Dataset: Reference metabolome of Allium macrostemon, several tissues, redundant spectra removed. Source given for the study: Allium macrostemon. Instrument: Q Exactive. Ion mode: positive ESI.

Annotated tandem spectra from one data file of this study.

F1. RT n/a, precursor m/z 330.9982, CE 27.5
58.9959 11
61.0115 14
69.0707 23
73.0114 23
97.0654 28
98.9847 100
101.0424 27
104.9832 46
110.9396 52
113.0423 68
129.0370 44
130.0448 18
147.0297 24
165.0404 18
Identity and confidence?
No annotation.

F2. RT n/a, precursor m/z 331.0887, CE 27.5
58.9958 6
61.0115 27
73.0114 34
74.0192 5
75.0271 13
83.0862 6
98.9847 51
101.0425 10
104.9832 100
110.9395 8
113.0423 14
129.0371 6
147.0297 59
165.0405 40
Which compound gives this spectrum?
No annotation.

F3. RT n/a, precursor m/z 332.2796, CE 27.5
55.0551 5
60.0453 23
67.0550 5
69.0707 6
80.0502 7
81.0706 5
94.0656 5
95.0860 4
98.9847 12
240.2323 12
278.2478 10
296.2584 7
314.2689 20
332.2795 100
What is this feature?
Ion C18H38NO4+, likely [M+H]+ of C18H37NO4; structure open.

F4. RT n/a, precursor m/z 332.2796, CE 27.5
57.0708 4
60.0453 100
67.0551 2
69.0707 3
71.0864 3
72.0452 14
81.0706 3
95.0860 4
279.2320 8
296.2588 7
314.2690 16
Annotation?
Ion C18H38NO4+, likely [M+H]+ of C18H37NO4; structure open.
Ranked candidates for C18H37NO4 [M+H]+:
- OCC(O)CCCCCCCCCCC1CCC(O)C(CO)N1: 14%
- something else: 86%

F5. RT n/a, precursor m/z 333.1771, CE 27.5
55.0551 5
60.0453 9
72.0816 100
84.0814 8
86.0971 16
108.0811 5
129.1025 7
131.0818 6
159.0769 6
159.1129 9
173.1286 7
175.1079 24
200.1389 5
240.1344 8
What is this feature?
Ion C13H25N4O6+, likely [M+H]+ of C13H24N4O6; structure open.

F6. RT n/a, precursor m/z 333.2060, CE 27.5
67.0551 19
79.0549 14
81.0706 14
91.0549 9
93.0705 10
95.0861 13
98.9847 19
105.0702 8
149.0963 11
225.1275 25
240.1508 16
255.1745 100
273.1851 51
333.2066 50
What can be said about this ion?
The ion is C20H29O4+.

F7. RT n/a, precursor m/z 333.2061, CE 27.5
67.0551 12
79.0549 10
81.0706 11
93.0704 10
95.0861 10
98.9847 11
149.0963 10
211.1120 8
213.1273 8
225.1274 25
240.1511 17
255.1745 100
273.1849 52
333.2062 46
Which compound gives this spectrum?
The ion is C20H29O4+.

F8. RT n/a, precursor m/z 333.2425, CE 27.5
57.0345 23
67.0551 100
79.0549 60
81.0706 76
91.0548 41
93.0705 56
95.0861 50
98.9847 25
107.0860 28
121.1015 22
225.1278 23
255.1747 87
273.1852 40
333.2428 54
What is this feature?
The ion is C21H33O3+.

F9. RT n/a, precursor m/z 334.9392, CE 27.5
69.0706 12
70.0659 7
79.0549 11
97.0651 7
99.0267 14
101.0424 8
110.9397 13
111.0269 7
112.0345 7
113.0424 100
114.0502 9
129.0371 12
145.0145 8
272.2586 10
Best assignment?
Unknown.

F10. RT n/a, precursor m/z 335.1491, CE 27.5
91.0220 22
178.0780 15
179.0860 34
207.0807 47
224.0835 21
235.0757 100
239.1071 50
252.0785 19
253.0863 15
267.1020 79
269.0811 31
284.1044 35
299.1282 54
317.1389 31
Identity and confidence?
Ion C18H23O6+, likely [M+H]+ of C18H22O6; structure open.
Ranked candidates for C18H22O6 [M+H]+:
- COc1cc(CCO)cc(-c2cc(CCO)cc(OC)c2O)c1O: 35%
- COc1cc(C(C)O)cc(-c2cc(C(C)O)cc(OC)c2O)c1O: 4%
- something else: 61%

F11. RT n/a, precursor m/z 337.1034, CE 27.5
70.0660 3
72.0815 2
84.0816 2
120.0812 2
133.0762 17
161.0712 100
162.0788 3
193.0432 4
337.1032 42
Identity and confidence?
Ion C15H17N2O7+, likely [M+H]+ of C15H16N2O7; structure open.

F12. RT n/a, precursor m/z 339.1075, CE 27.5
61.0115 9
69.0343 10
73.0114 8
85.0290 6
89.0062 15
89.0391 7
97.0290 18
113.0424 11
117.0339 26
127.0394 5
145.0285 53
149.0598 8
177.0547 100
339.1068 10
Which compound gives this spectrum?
The ion is C16H19O8+. Class: Cinnamic acids and derivatives.

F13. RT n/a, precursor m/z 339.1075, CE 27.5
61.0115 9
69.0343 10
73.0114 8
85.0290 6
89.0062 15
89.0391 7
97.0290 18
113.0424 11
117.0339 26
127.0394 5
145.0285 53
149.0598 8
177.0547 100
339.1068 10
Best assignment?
The ion is C16H19O8+. Class: Cinnamic acids and derivatives.

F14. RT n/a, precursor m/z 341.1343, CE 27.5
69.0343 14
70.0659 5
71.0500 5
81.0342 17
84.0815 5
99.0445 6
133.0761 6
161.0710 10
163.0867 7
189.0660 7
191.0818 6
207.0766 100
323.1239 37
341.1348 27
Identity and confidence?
Ion C15H21N2O7+, likely [M+H]+ of C15H20N2O7; structure open.

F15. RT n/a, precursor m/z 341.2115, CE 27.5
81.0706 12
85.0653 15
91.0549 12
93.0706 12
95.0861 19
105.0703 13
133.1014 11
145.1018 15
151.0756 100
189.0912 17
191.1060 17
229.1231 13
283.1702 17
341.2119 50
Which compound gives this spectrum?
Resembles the [M+H]+ spectrum of 17alpha-Ethinylestradiol-3-methylether (C#CC1(O)CCC2C3CCc4cc(OC)ccc4C3CCC21C, m/z 311.2006); the precursor differs by +CH2O. 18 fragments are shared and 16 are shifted. Likely C22H28O3, observed as [M+H]+. The scaffold is a hypothesis.

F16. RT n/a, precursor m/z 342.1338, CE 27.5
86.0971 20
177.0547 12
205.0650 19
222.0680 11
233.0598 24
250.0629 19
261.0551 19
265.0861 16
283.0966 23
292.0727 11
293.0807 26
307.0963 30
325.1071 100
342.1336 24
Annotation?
The ion is C19H20NO5+.

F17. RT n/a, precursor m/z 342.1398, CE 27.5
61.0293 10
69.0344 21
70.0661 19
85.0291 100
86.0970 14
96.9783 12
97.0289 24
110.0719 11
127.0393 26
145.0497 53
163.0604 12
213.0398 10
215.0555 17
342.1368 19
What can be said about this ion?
Ion C12H24NO10+, likely [M+NH4]+ of C12H20O10; structure open. Class: Organooxygen compounds.
Ranked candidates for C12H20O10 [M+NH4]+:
- OCC1OC(OC2(CO)OC3COC2C3O)C(O)C(O)C1O: 19%
- OCC1OC(OC2C3COC(O3)C(O)C2O)C(O)C(O)C1O: 5%
- Difructose anhydride III, OCC1OC2(COC3(CO)OC(CO)C(O)C3O2)C(O)C1O: 4%
- something else: 72%

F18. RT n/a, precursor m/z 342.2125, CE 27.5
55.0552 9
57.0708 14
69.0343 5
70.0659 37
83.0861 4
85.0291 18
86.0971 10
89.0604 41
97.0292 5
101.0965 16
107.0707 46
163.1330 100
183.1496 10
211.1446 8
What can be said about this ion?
The ion is C14H32NO8+.

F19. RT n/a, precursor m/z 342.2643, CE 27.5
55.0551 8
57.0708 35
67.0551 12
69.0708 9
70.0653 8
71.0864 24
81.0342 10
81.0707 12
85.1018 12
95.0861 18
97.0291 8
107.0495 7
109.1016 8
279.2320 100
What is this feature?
The ion is C19H36NO4+.

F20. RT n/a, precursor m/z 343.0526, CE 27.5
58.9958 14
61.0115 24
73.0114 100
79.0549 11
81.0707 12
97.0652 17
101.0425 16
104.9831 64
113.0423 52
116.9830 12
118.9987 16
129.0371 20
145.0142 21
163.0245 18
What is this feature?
Not annotated.
